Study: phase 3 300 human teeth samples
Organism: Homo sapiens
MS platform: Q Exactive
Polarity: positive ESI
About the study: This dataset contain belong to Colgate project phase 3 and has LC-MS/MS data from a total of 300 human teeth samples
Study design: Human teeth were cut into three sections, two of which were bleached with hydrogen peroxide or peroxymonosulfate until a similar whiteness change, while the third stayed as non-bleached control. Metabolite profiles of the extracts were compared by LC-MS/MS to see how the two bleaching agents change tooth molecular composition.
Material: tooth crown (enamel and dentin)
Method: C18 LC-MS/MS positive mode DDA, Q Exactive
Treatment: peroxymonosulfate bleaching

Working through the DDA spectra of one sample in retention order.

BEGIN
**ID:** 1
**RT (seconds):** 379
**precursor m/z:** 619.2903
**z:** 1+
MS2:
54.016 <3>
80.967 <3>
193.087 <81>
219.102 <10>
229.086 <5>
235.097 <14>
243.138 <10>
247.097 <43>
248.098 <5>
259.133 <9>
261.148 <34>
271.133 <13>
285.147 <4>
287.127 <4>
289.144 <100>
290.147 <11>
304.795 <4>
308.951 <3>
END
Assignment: Unknown.

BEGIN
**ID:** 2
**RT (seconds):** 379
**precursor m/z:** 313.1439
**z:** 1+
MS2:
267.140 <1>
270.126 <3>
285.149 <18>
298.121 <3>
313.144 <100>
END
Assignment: The ion is C19H21O4+. Confidence 1.00.
Peak formulas, by exact mass: 313.144: C19H21O4+ precursor; 298.121: C18H18O4+•; 285.149: C18H21O3+ (loss of CO); 270.126: C17H18O3+•

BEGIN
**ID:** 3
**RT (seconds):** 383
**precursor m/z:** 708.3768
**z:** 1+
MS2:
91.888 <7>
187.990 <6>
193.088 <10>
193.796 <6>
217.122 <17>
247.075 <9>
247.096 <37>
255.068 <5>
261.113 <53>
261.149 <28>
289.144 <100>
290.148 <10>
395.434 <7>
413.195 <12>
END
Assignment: Unassigned.
